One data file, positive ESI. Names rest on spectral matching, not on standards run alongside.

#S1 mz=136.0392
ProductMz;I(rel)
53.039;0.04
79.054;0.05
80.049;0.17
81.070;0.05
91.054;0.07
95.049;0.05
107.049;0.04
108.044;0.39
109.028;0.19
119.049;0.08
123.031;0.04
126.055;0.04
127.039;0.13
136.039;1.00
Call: Composition C7H6NO2+; not identified further. Estimated probability 0.98. Elutes at 1.0 min.
Assigned peaks: 53.039 = C4H5+ (C3HNO2 lost) | 80.049 = C5H6N+ (C2O2 lost) | 108.044 = C6H6NO+ (CO lost) | 109.028 = C6H5O2+ (HCN lost) | 136.039 = C7H6NO2+ (precursor)

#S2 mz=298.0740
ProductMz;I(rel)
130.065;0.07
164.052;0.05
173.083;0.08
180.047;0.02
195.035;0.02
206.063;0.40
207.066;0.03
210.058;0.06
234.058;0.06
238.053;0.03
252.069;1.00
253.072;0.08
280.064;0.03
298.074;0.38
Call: C13H16NO5S+; most likely C13H15NO5S as [M+H]+. No structure assigned. Estimated probability 0.91. Elutes at 0.9 min.
Assigned peaks: 130.065 = C9H8N+ | 164.052 = C9H10NS+ | 206.063 = C11H12NOS+ (C2H4O4 lost) | 210.058 = C10H12NO2S+ (C3H4O3 lost) | 234.058 = C12H12NO2S+ (CH2O2 + H2O lost) | 252.069 = C12H14NO3S+ (CH2O2 lost) | 298.074 = C13H16NO5S+ (precursor)

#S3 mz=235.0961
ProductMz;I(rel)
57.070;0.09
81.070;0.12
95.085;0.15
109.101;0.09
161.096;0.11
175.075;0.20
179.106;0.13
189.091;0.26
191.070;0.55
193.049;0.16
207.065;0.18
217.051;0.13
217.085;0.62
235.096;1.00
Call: Composition C13H15O4+; not identified further. Estimated probability 1.00. Elutes at 0.1 min.
Assigned peaks: 57.070 = C4H9+ | 81.070 = C6H9+ | 95.085 = C7H11+ | 161.096 = C11H13O+ (C2H2O3 lost) | 175.075 = C11H11O2+ (C2H4O2 lost) | 179.106 = C11H15O2+ (C2O2 lost) | 189.091 = C12H13O2+ (CH2O2 lost) | 191.070 = C11H11O3+ (C2H4O lost) | 193.049 = C10H9O4+ (C3H6 lost) | 207.065 = C11H11O4+ (C2H4 lost) | 217.085 = C13H13O3+ (H2O lost) | 235.096 = C13H15O4+ (precursor)

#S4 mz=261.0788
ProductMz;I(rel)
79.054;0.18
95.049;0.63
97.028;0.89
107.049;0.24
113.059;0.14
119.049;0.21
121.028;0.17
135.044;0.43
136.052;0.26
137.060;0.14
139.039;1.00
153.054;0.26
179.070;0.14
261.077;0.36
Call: Level 4: C11H16O5S | [M+H]+. Elutes at 1.0 min.
Assigned peaks: 79.054 = C6H7+ | 95.049 = C6H7O+ | 97.028 = C5H5O2+ | 107.049 = C7H7O+ | 113.059 = C6H9O2+ | 119.049 = C8H7O+ | 121.028 = C7H5O2+ | 135.044 = C8H7O2+ | 136.052 = C8H8O2+• | 137.060 = C8H9O2+ | 139.039 = C7H7O3+ | 153.054 = C8H9O3+ | 179.070 = C10H11O3+ (CH6O2S lost) | 261.077 = C11H17O5S+ (precursor)

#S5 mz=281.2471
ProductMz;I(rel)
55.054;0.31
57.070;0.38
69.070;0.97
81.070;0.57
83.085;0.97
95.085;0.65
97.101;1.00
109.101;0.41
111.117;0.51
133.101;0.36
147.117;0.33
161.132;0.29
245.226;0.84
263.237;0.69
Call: Composition C18H33O2+; not identified further. Class: Fatty Acyls. Estimated probability 1.00. Elutes at 0.0 min.
Assigned peaks: 55.054 = C4H7+ | 57.070 = C4H9+ | 69.070 = C5H9+ | 81.070 = C6H9+ | 83.085 = C6H11+ | 95.085 = C7H11+ | 97.101 = C7H13+ | 109.101 = C8H13+ | 111.117 = C8H15+ | 133.101 = C10H13+ | 147.117 = C11H15+ | 245.226 = C18H29+ (2 H2O lost) | 263.237 = C18H31O+ (H2O lost)

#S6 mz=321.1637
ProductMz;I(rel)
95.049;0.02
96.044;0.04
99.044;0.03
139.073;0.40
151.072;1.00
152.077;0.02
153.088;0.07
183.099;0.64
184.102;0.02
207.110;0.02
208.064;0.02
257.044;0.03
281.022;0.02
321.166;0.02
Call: Not annotated. Elutes at 0.6 min.

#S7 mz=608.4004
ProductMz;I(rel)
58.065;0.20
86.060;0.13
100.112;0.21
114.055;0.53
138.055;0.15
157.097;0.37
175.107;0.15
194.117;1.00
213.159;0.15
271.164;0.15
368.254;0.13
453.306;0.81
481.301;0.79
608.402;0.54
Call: C31H54N5O7+; most likely C31H53N5O7 as [M+H]+. No structure assigned. Class: Peptidomimetics. Estimated probability 0.99. Elutes at 0.4 min.
Possible structures for C31H53N5O7 [M+H]+ (probability): 7% CCC(C)C1NC(=O)C2CCCN2C(=O)C(C(C)CC)OC(=O)CCNC(=O)C(C)N(C)C(=O)C(C(C)CC)N(C)C1=O | 6% CCC(C)C1N=C(O)C2CCCN2C(=O)C(CC(C)C)OC(=O)CCN=C(O)C(C)N(C)C(=O)C(C(C)CC)N(C)C1=O | 87% not listed
Assigned peaks: 58.065 = C3H8N+ | 86.060 = C4H8NO+ | 100.112 = C6H14N+ | 114.055 = C5H8NO2+ | 138.055 = C7H8NO2+ | 157.097 = C7H13N2O2+ | 175.107 = C7H15N2O3+ | 194.117 = C11H16NO2+ | 213.159 = C11H21N2O2+ | 271.164 = C13H23N2O4+ | 368.254 = C19H34N3O4+ | 453.306 = C23H41N4O5+ | 481.301 = C24H41N4O6+ | 608.402 = C31H54N5O7+ (precursor)

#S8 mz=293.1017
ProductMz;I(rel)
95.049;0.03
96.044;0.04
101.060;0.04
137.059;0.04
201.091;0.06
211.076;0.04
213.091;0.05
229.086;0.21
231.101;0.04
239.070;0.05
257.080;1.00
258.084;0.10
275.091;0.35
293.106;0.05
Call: Formula C15H16O6, ion [M+H]+. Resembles Altenuene (COc1cc(O)c2c(c1)C1=CC(O)C(O)CC1(C)OC2=O) but not peak for peak; possibly an isomer. (Organoheterocyclic compounds > Benzopyrans). Elutes at 0.7 min.
Assigned peaks: 201.091 = C13H13O2+ (C2H4O4 lost) | 211.076 = C14H11O2+ (CH6O4 lost) | 213.091 = C14H13O2+ (CH4O4 lost) | 229.086 = C14H13O3+ (CH2O2 + H2O lost) | 231.101 = C14H15O3+ (CH2O3 lost) | 239.070 = C15H11O3+ (3 H2O lost) | 257.080 = C15H13O4+ (2 H2O lost) | 275.091 = C15H15O5+ (H2O lost)

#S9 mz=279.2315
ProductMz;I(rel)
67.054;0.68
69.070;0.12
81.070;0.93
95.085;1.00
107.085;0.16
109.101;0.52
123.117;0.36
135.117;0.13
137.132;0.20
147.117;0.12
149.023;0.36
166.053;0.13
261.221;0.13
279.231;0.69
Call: Composition C18H31O2+; not identified further. Class: Fatty Acyls. Estimated probability 1.00. Elutes at 0.3 min.
Assigned peaks: 67.054 = C5H7+ | 69.070 = C5H9+ | 81.070 = C6H9+ | 95.085 = C7H11+ | 107.085 = C8H11+ | 109.101 = C8H13+ | 123.117 = C9H15+ | 135.117 = C10H15+ | 137.132 = C10H17+ | 147.117 = C11H15+ | 261.221 = C18H29O+ (H2O lost) | 279.231 = C18H31O2+ (precursor)

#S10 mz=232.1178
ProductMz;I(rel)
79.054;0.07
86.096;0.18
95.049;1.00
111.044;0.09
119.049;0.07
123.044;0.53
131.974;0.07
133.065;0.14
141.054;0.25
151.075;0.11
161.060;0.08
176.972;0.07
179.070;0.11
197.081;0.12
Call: C10H18NO5+; most likely C10H14O5 as [M+NH4]+. No structure assigned. Estimated probability 0.96. Elutes at 0.4 min.
Assigned peaks: 79.054 = C6H7+ | 95.049 = C6H7O+ | 111.044 = C6H7O2+ | 119.049 = C8H7O+ | 123.044 = C7H7O2+ | 133.065 = C9H9O+ (CH9NO4 lost) | 141.054 = C7H9O3+ (C3H9NO2 lost) | 151.075 = C9H11O2+ (CH7NO3 lost) | 161.060 = C10H9O2+ (H9NO3 lost) | 179.070 = C10H11O3+ (2 H2O + NH3 lost) | 197.081 = C10H13O4+ (H2O + NH3 lost)

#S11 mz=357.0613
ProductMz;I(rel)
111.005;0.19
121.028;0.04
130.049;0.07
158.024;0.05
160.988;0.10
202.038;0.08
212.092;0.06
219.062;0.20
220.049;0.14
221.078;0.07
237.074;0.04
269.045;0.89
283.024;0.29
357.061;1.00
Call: Unassigned. Elutes at 0.7 min.

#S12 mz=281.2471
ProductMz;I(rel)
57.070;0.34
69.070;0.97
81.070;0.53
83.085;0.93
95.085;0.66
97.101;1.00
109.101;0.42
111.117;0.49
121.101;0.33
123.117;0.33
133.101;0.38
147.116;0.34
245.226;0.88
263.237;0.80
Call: Composition C18H33O2+; not identified further. Class: Fatty Acyls. Estimated probability 1.00. Elutes at 0.2 min.
Assigned peaks: 57.070 = C4H9+ | 69.070 = C5H9+ | 81.070 = C6H9+ | 83.085 = C6H11+ | 95.085 = C7H11+ | 97.101 = C7H13+ | 109.101 = C8H13+ | 111.117 = C8H15+ | 121.101 = C9H13+ | 123.117 = C9H15+ | 133.101 = C10H13+ | 147.116 = C11H15+ | 245.226 = C18H29+ (2 H2O lost) | 263.237 = C18H31O+ (H2O lost)

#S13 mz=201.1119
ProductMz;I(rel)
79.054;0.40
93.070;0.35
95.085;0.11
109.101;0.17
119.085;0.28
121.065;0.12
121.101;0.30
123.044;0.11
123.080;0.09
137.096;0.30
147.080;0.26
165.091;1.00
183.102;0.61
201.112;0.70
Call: C10H17O4+; most likely C10H16O4 as [M+H]+. No structure assigned. Estimated probability 0.93. Elutes at 0.1 min.
Assigned peaks: 79.054 = C6H7+ | 93.070 = C7H9+ | 95.085 = C7H11+ | 109.101 = C8H13+ (C2H4O4 lost) | 119.085 = C9H11+ (CH6O4 lost) | 121.065 = C8H9O+ (C2H8O3 lost) | 121.101 = C9H13+ (CH4O4 lost) | 123.044 = C7H7O2+ (C3H10O2 lost) | 123.080 = C8H11O+ (C2H6O3 lost) | 137.096 = C9H13O+ (CH2O2 + H2O lost) | 147.080 = C10H11O+ (3 H2O lost) | 165.091 = C10H13O2+ (2 H2O lost) | 183.102 = C10H15O3+ (H2O lost) | 201.112 = C10H17O4+ (precursor)

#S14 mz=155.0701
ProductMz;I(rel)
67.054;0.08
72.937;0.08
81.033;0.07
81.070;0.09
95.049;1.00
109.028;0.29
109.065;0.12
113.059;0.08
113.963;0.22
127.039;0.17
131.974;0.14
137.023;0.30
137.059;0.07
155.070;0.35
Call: Composition C8H11O3+; not identified further. Estimated probability 0.99. Elutes at 0.7 min.
Assigned peaks: 67.054 = C5H7+ (C3H4O3 lost) | 81.033 = C5H5O+ (C3H6O2 lost) | 81.070 = C6H9+ (C2H2O3 lost) | 95.049 = C6H7O+ (C2H4O2 lost) | 109.028 = C6H5O2+ (C2H6O lost) | 109.065 = C7H9O+ (CH2O2 lost) | 113.059 = C6H9O2+ (C2H2O lost) | 127.039 = C6H7O3+ (C2H4 lost) | 137.059 = C8H9O2+ (H2O lost) | 155.070 = C8H11O3+ (precursor)

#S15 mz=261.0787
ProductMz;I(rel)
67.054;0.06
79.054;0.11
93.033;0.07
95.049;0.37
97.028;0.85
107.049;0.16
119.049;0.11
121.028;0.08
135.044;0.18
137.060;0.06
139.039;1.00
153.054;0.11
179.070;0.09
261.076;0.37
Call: Formula C11H16O5S ([M+H]+), rings plus double bonds: 4. No structure assigned. Elutes at 0.8 min.
Assigned peaks: 67.054 = C5H7+ | 79.054 = C6H7+ | 93.033 = C6H5O+ | 95.049 = C6H7O+ | 97.028 = C5H5O2+ | 107.049 = C7H7O+ | 119.049 = C8H7O+ | 121.028 = C7H5O2+ | 135.044 = C8H7O2+ | 137.060 = C8H9O2+ | 139.039 = C7H7O3+ | 153.054 = C8H9O3+ | 179.070 = C10H11O3+ (CH6O2S lost) | 261.076 = C11H17O5S+ (precursor)

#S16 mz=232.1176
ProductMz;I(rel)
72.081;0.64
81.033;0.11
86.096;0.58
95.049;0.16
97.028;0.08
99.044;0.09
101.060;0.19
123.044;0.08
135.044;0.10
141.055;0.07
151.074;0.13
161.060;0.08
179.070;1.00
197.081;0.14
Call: Composition C10H18NO5+; not identified further. Estimated probability 1.00. Elutes at 0.9 min.
Assigned peaks: 81.033 = C5H5O+ | 95.049 = C6H7O+ | 97.028 = C5H5O2+ | 99.044 = C5H7O2+ | 101.060 = C5H9O2+ | 123.044 = C7H7O2+ | 135.044 = C8H7O2+ (C2H11NO3 lost) | 141.055 = C7H9O3+ (C3H9NO2 lost) | 161.060 = C10H9O2+ (H9NO3 lost) | 179.070 = C10H11O3+ (2 H2O + NH3 lost) | 197.081 = C10H13O4+ (H2O + NH3 lost)

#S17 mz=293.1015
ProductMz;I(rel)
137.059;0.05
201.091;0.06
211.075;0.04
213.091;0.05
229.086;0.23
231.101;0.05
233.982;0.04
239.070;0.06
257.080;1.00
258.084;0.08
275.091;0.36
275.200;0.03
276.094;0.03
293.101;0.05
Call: [M+H]+ of C15H16O6. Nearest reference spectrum Altenuene, COc1cc(O)c2c(c1)C1=CC(O)C(O)CC1(C)OC2=O; the fit is partial, so an isomer is as likely. Belongs to Organoheterocyclic compounds > Benzopyrans. Elutes at 0.3 min.
Assigned peaks: 213.091 = C14H13O2+ (CH4O4 lost) | 229.086 = C14H13O3+ (CH2O2 + H2O lost) | 231.101 = C14H15O3+ (CH2O3 lost) | 239.070 = C15H11O3+ (3 H2O lost) | 257.080 = C15H13O4+ (2 H2O lost) | 275.091 = C15H15O5+ (H2O lost) | 293.101 = C15H17O6+ (precursor)

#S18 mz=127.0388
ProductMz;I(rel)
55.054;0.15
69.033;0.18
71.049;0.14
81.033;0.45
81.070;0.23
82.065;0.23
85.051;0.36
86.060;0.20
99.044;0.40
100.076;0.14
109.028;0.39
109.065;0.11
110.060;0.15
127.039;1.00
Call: Composition C6H7O3+; not identified further. Estimated probability 1.00. Elutes at 0.4 min.
Assigned peaks: 55.054 = C4H7+ (C2O3 lost) | 69.033 = C4H5O+ (C2H2O2 lost) | 71.049 = C4H7O+ (C2O2 lost) | 81.033 = C5H5O+ (CH2O2 lost) | 99.044 = C5H7O2+ (CO lost) | 109.028 = C6H5O2+ (H2O lost) | 127.039 = C6H7O3+ (precursor)

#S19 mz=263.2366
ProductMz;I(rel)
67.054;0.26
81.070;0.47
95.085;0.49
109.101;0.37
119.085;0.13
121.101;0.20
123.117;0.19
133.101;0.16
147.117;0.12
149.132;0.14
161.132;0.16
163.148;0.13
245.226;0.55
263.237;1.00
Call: Composition C18H31O+; not identified further. Class: Fatty Acyls. Estimated probability 1.00. Elutes at 0.2 min.
Assigned peaks: 67.054 = C5H7+ | 81.070 = C6H9+ | 95.085 = C7H11+ | 109.101 = C8H13+ | 119.085 = C9H11+ | 121.101 = C9H13+ | 123.117 = C9H15+ | 133.101 = C10H13+ | 147.117 = C11H15+ | 149.132 = C11H17+ | 161.132 = C12H17+ | 163.148 = C12H19+ | 245.226 = C18H29+ (H2O lost) | 263.237 = C18H31O+ (precursor)

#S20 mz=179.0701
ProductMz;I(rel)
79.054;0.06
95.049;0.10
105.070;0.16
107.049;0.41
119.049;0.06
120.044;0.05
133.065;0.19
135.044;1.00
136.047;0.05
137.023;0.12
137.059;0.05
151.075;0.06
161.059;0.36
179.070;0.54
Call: Composition C10H11O3+; not identified further. Estimated probability 1.00. Elutes at 0.9 min.
Assigned peaks: 79.054 = C6H7+ | 95.049 = C6H7O+ (C4H4O2 lost) | 105.070 = C8H9+ (C2H2O3 lost) | 107.049 = C7H7O+ (C3H4O2 lost) | 119.049 = C8H7O+ (C2H4O2 lost) | 133.065 = C9H9O+ (CH2O2 lost) | 135.044 = C8H7O2+ (C2H4O lost) | 137.023 = C7H5O3+ (C3H6 lost) | 137.059 = C8H9O2+ (C2H2O lost) | 151.075 = C9H11O2+ (CO lost) | 161.059 = C10H9O2+ (H2O lost) | 179.070 = C10H11O3+ (precursor)

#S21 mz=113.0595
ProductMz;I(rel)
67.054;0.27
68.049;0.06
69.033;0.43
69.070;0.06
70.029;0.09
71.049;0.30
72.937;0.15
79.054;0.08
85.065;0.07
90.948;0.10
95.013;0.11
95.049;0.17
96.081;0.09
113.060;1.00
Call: Composition C6H9O2+; not identified further. Estimated probability 1.00. Elutes at 1.1 min.
Possible structures for C6H10O3 [M+H-H2O]+ (probability): 14% (Hydroxyethyl)methacrylate, C=C(C)C(=O)OCCO | 86% not listed
Assigned peaks: 67.054 = C5H7+ (CH2O2 lost) | 69.033 = C4H5O+ (C2H4O lost) | 69.070 = C5H9+ (CO2 lost) | 71.049 = C4H7O+ (C2H2O lost) | 85.065 = C5H9O+ (CO lost) | 95.049 = C6H7O+ (H2O lost) | 113.060 = C6H9O2+ (precursor)

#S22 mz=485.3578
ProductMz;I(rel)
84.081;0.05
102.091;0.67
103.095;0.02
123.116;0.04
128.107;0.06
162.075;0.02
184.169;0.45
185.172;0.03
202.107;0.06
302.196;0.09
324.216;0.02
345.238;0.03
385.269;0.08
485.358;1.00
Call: C26H49N2O6+; most likely C26H48N2O6 as [M+H]+. No structure assigned. Class: Piperidines. Estimated probability 0.98. Elutes at 0.8 min.
Possible structures for C26H48N2O6 [M+H]+ (probability): 49% CC1(C)CC(OC(=O)CCC(=O)OC2CC(C)(C)N(CCO)C(C)(C)C2)CC(C)(C)N1CCO | 5% CCON1C(C)(C)CC(OC(=O)CCC(=O)OC2CC(C)(C)N(OCC)C(C)(C)C2)CC1(C)C | 46% not listed
Assigned peaks: 84.081 = C5H10N+ | 102.091 = C5H12NO+ | 123.116 = C9H15+ | 128.107 = C7H14NO+ | 184.169 = C11H22NO+ | 202.107 = C9H16NO4+ | 302.196 = C15H28NO5+ | 385.269 = C20H37N2O5+ | 485.358 = C26H49N2O6+ (precursor)

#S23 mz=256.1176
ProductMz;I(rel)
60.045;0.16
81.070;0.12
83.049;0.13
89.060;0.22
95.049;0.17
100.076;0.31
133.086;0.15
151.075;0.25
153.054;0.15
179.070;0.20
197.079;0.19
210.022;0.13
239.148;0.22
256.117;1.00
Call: Composition C12H18NO5+; not identified further. Estimated probability 0.98. Elutes at 0.9 min.
Assigned peaks: 60.045 = C2H6NO+ | 81.070 = C6H9+ | 83.049 = C5H7O+ | 89.060 = C4H9O2+ | 95.049 = C6H7O+ | 100.076 = C5H10NO+ | 133.086 = C6H13O3+ | 151.075 = C9H11O2+ | 153.054 = C8H9O3+ | 179.070 = C10H11O3+ (C2H7NO2 lost) | 256.117 = C12H18NO5+ (precursor)

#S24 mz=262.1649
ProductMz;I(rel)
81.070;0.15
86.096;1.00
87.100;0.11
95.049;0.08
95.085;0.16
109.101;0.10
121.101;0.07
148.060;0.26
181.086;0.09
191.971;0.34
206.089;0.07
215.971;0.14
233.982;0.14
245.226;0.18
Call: Composition C12H24NO5+; not identified further. This ion alone may not settle the call. Estimated probability 0.94. Elutes at 0.4 min.
Assigned peaks: 81.070 = C6H9+ | 86.096 = C5H12N+ | 95.049 = C6H7O+ | 95.085 = C7H11+ | 109.101 = C8H13+ | 121.101 = C9H13+ | 148.060 = C5H10NO4+ | 181.086 = C10H13O3+ (C2H11NO2 lost)

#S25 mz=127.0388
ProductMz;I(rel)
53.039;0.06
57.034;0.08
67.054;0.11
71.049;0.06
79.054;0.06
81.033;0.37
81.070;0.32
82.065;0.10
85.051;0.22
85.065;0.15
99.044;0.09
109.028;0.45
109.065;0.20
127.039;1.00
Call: Composition C6H7O3+; not identified further. Estimated probability 1.00. Elutes at 0.6 min.
Assigned peaks: 53.039 = C4H5+ (C2H2O3 lost) | 57.034 = C3H5O+ (C3H2O2 lost) | 71.049 = C4H7O+ (C2O2 lost) | 81.033 = C5H5O+ (CH2O2 lost) | 99.044 = C5H7O2+ (CO lost) | 109.028 = C6H5O2+ (H2O lost) | 127.039 = C6H7O3+ (precursor)

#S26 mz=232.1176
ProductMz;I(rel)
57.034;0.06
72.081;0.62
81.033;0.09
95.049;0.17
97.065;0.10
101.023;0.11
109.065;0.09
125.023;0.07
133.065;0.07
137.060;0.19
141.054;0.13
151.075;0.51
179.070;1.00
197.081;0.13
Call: Composition C10H18NO5+; not identified further. Estimated probability 1.00. Elutes at 1.1 min.
Assigned peaks: 57.034 = C3H5O+ | 81.033 = C5H5O+ | 95.049 = C6H7O+ | 97.065 = C6H9O+ | 101.023 = C4H5O3+ | 109.065 = C7H9O+ | 125.023 = C6H5O3+ | 133.065 = C9H9O+ (CH9NO4 lost) | 137.060 = C8H9O2+ (C2H9NO3 lost) | 141.054 = C7H9O3+ (C3H9NO2 lost) | 151.075 = C9H11O2+ (CH7NO3 lost) | 179.070 = C10H11O3+ (2 H2O + NH3 lost) | 197.081 = C10H13O4+ (H2O + NH3 lost)

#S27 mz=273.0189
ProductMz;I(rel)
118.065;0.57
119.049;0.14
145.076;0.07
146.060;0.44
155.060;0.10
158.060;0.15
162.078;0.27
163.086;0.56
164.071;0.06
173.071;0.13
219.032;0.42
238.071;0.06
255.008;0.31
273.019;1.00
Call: Composition C11H11Cl2N2O2+; not identified further. Estimated probability 0.95. Elutes at 1.0 min.
Assigned peaks: 118.065 = C8H8N+ | 119.049 = C8H7O+ | 145.076 = C9H9N2+ | 146.060 = C9H8NO+ | 155.060 = C10H7N2+ | 158.060 = C10H8NO+ | 162.078 = C9H10N2O+• | 163.086 = C9H11N2O+ | 164.071 = C9H10NO2+ | 173.071 = C10H9N2O+ (CH2Cl2O lost) | 219.032 = C11H8ClN2O+ (H3ClO lost) | 255.008 = C11H9Cl2N2O+ (H2O lost) | 273.019 = C11H11Cl2N2O2+ (precursor)

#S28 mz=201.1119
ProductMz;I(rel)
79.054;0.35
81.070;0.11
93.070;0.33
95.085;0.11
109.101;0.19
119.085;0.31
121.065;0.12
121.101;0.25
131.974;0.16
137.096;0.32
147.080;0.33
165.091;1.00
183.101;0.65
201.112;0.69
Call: Composition C10H17O4+; not identified further. Estimated probability 1.00. Elutes at 0.9 min.
Assigned peaks: 79.054 = C6H7+ | 81.070 = C6H9+ | 93.070 = C7H9+ | 95.085 = C7H11+ | 109.101 = C8H13+ (C2H4O4 lost) | 119.085 = C9H11+ (CH6O4 lost) | 121.065 = C8H9O+ (C2H8O3 lost) | 121.101 = C9H13+ (CH4O4 lost) | 137.096 = C9H13O+ (CH2O2 + H2O lost) | 147.080 = C10H11O+ (3 H2O lost) | 165.091 = C10H13O2+ (2 H2O lost) | 183.101 = C10H15O3+ (H2O lost) | 201.112 = C10H17O4+ (precursor)

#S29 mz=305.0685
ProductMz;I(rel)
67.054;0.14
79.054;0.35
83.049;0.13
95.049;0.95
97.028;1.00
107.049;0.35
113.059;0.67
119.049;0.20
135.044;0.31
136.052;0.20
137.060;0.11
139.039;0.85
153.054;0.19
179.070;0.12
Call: C12H17O7S+; most likely C12H16O7S as [M+H]+. No structure assigned. This ion alone may not settle the call. Estimated probability 0.91. Elutes at 0.8 min.
Assigned peaks: 67.054 = C5H7+ | 79.054 = C6H7+ | 83.049 = C5H7O+ | 95.049 = C6H7O+ | 97.028 = C5H5O2+ | 107.049 = C7H7O+ | 113.059 = C6H9O2+ | 119.049 = C8H7O+ | 135.044 = C8H7O2+ | 136.052 = C8H8O2+• | 137.060 = C8H9O2+ | 139.039 = C7H7O3+ | 153.054 = C8H9O3+ | 179.070 = C10H11O3+

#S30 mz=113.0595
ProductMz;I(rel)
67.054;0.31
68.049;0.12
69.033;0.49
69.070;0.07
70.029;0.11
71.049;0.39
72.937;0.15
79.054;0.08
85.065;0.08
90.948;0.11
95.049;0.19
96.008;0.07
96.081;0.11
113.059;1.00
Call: Composition C6H9O2+; not identified further. Estimated probability 1.00. Elutes at 0.6 min.
Possible structures for C6H10O3 [M+H-H2O]+ (probability): 14% (Hydroxyethyl)methacrylate, C=C(C)C(=O)OCCO | 86% not listed
Assigned peaks: 67.054 = C5H7+ (CH2O2 lost) | 69.033 = C4H5O+ (C2H4O lost) | 69.070 = C5H9+ (CO2 lost) | 71.049 = C4H7O+ (C2H2O lost) | 85.065 = C5H9O+ (CO lost) | 95.049 = C6H7O+ (H2O lost) | 113.059 = C6H9O2+ (precursor)

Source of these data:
Species: Alternaria
Mass spectrometer: Q Exactive
Preparation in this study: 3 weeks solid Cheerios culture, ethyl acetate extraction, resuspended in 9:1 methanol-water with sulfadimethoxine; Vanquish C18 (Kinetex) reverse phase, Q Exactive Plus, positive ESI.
Time: 3 weeks
Extract: ethyl acetate
Method: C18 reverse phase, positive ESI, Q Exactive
Material: fungal culture extract
Dataset: Chemical and Genetic Fungal Diversity
Tags: LCMS, ALTERNARIA
